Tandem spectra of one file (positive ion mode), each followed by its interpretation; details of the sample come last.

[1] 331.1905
81.0700: I = 279 = C6H9+
85.0648: I = 197 = C5H9O+
93.0698: I = 236 = C7H9+
95.0491: I = 172 = C6H7O+
95.0855: I = 327 = C7H11+
105.0698: I = 235 = C8H9+
107.0854: I = 303 = C8H11+
109.1011: I = 350 = C8H13+
119.0854: I = 250 = C9H11+
121.1010: I = 280
131.0855: I = 152 = C10H11+
133.1008: I = 247
135.0802: I = 150 = C9H11O+
145.1010: I = 207 = C11H13+
147.1167: I = 155 = C11H15+
157.1011: I = 180 = C12H13+
159.1167: I = 209 = C12H15+
171.1167: I = 158 = C13H15+
231.1378: I = 182 = C15H19O2+
271.1689: I = 291 = C18H23O2+ loss of C2H4O2
313.1797: I = 490 = C20H25O3+ loss of H2O
331.1898: I = 999 = precursor
Annotation: Ion formula C20H27O4+; adduct and structure open. Elutes at 9.9 min.

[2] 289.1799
81.0700: I = 124 = C6H9+
83.0856: I = 113
95.0854: I = 171 = C7H11+
107.0854: I = 151 = C8H11+
109.1011: I = 142 = C8H13+
119.0854: I = 152 = C9H11+
121.1010: I = 130
133.1010: I = 126
135.0802: I = 110 = C9H11O+
145.1010: I = 121 = C11H13+
159.0804: I = 137 = C11H11O+
159.1167: I = 150 = C12H15+
171.1166: I = 106
187.1115: I = 128 = C13H15O+
189.1272: I = 163 = C13H17O+
191.1064: I = 119 = C12H15O2+ loss of C6H10O
201.1271: I = 168 = C14H17O+ loss of C4H8O2
231.1378: I = 170
233.1172: I = 114 = C14H17O3+ loss of C4H8
243.1742: I = 190 = C17H23O+ loss of CH2O2
271.1689: I = 506 = C18H23O2+ loss of H2O
289.1794: I = 999 = precursor
Annotation: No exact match. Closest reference: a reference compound, C=CC(C)(O)CCC=C(C)C1CC=C(C)C(=O)O1 ([M+H-H2O]+ 233.1536), shifted by +56.0262 (+C3H4O). Ion formula C18H25O3+. The formula is firmer than the structure. Elutes at 9.9 min.

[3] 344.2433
79.0543: I = 23 = C6H7+
81.0700: I = 85 = C6H9+
83.0856: I = 27 = C6H11+
86.0964: I = 999 = C5H12N+
93.0698: I = 54 = C7H9+
95.0854: I = 89 = C7H11+
107.0854: I = 45 = C8H11+
109.1010: I = 29 = C8H13+
121.1010: I = 25
130.0861: I = 35 = C6H12NO2+
132.1017: I = 269 = C6H14NO2+
149.1323: I = 166
167.1429: I = 65
177.1271: I = 32 = C12H17O+
185.1533: I = 25
194.1537: I = 53
212.1642: I = 27
262.2163: I = 20
280.2269: I = 48 = C17H30NO2+ loss of CH2O2 + H2O
298.2374: I = 478 = C17H32NO3+ loss of CH2O2
326.2325: I = 33 = C18H32NO4+ loss of H2O
344.2432: I = 36 = precursor
Annotation: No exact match. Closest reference: 3-hydroxydecanoyl leucine, CCCCCCCC(O)CC(=O)NC(CC(C)C)C(=O)O ([M+H]+ 302.2326), shifted by +42.0106 (+C2H2O). Formula C18H33NO5, [M+H]+. The scaffold is a hypothesis. Elutes at 9.8 min.

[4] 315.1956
81.0700: I = 171 = C6H9+
93.0699: I = 309 = C7H9+
95.0855: I = 184 = C7H11+
105.0698: I = 146 = C8H9+
107.0855: I = 209 = C8H11+
109.1012: I = 152 = C8H13+
119.0855: I = 174 = C9H11+
121.1011: I = 574
131.0854: I = 150 = C10H11+
133.1011: I = 141
135.0804: I = 161 = C9H11O+
145.1011: I = 140 = C11H13+
149.0960: I = 370 = C10H13O+
167.1066: I = 690 = C10H15O2+
175.0752: I = 375 = C11H11O2+
189.1272: I = 155 = C13H17O+
199.1115: I = 177 = C14H15O+
215.1431: I = 240 = C15H19O+
233.1536: I = 999 = C15H21O2+ loss of C5H6O
269.1899: I = 176 = C19H25O+ loss of CH2O2
297.1843: I = 356 = C20H25O2+ loss of H2O
315.1954: I = 759 = precursor
Annotation: Ion formula C20H27O3+; adduct and structure open. Elutes at 9.9 min.

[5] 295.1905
81.0700: I = 50 = C6H9+
93.0698: I = 41 = C7H9+
95.0854: I = 63 = C7H11+
99.0440: I = 293 = C5H7O2+
101.0597: I = 43 = C5H9O2+
105.0698: I = 41 = C8H9+
107.0855: I = 58 = C8H11+
109.1011: I = 43 = C8H13+
119.0854: I = 69 = C9H11+
121.1011: I = 47
131.0702: I = 64 = C6H11O3+
133.1010: I = 64
161.0960: I = 116 = C11H13O+
165.0909: I = 159 = C10H13O2+
165.1273: I = 60 = C11H17O+
203.1429: I = 228 = C14H19O+ loss of C3H8O3
207.1014: I = 283 = C12H15O3+ loss of C5H12O
217.1586: I = 41 = C15H21O+ loss of C2H6O3
221.1174: I = 52 = C13H17O3+ loss of C4H10O
221.1532: I = 83 = C14H21O2+ loss of C3H6O2
263.1642: I = 999 = C16H23O3+ loss of CH4O
295.1905: I = 52 = precursor
Annotation: C17H27O4+; most likely C17H26O4 as [M+H]+. No structure assigned. Elutes at 9.8 min.

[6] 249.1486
81.0700: I = 110 = C6H9+
85.0649: I = 896 = C5H9O+
93.0699: I = 106 = C7H9+
95.0855: I = 108 = C7H11+
107.0855: I = 127 = C8H11+
109.0648: I = 100 = C7H9O+
119.0855: I = 143 = C9H11+
121.0284: I = 108 = C7H5O2+
121.0647: I = 117 = C8H9O+
121.1011: I = 116
133.1011: I = 135
135.0803: I = 108 = C9H11O+
147.1167: I = 109 = C11H15+
149.0597: I = 999 = C9H9O2+
161.0961: I = 116 = C11H13O+ loss of C4H8O2
175.1116: I = 317 = C12H15O+ loss of C3H6O2
189.1273: I = 171 = C13H17O+ loss of C2H4O2
193.1221: I = 100 = C12H17O2+ loss of C3H4O
217.1224: I = 226 = C14H17O2+ loss of CH4O
231.1380: I = 206 = C15H19O2+ loss of H2O
231.1736: I = 113
249.1486: I = 613 = precursor
Annotation: Ion formula C15H21O3+; adduct and structure open. Elutes at 9.9 min.

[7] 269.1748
81.0700: I = 30
95.0855: I = 69 = C7H11+
107.0855: I = 50 = C8H11+
109.1011: I = 178 = C8H13+
111.0804: I = 39
121.1011: I = 29
123.1166: I = 26
125.0960: I = 45 = C8H13O+
135.0803: I = 107 = C9H11O+
135.1166: I = 27
137.0960: I = 85 = C9H13O+
139.0752: I = 113 = C8H11O2+
149.1324: I = 127 = C11H17+
151.1480: I = 111 = C11H19+
153.0909: I = 27
167.1430: I = 82 = C11H19O+
175.1479: I = 47 = C13H19+ loss of C2H6O4
191.1429: I = 65 = C13H19O+ loss of C2H6O3
193.1586: I = 87 = C13H21O+ loss of C2H4O3
195.1378: I = 999 = C12H19O2+ loss of C3H6O2
237.1485: I = 55 = C14H21O3+ loss of CH4O
269.1738: I = 134 = precursor
Annotation: C15H25O4+; most likely C15H24O4 as [M+H]+. No structure assigned. Elutes at 9.8 min.

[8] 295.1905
81.0700: I = 345 = C6H9+
85.0285: I = 261 = C4H5O2+
93.0698: I = 230 = C7H9+
95.0855: I = 361 = C7H11+
99.0440: I = 317 = C5H7O2+
107.0855: I = 279 = C8H11+
109.1011: I = 323 = C8H13+
119.0855: I = 283 = C9H11+
121.1011: I = 257
123.0803: I = 250 = C8H11O+
123.1168: I = 171 = C9H15+
127.0752: I = 180 = C7H11O2+
133.1010: I = 291
161.0960: I = 195 = C11H13O+
165.0909: I = 383 = C10H13O2+
179.1428: I = 225 = C12H19O+
203.1431: I = 214 = C14H19O+ loss of C3H8O3
207.1012: I = 241 = C12H15O3+ loss of C5H12O
263.1640: I = 999 = C16H23O3+ loss of CH4O
277.1800: I = 202 = C17H25O3+ loss of H2O
277.2161: I = 220
295.1921: I = 189 = precursor
Annotation: C17H27O4+; most likely C17H26O4 as [M+H]+. No structure assigned. Elutes at 9.9 min.

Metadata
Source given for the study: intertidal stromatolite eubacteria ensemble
MS platform: Q Exactive
Preparation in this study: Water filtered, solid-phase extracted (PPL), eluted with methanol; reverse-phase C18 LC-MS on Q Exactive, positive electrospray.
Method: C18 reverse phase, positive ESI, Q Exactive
Site: S8
Material: pool water (dissolved organic matter)
Setting: stromatolite barrage pool
Extract: methanol (100%)
Data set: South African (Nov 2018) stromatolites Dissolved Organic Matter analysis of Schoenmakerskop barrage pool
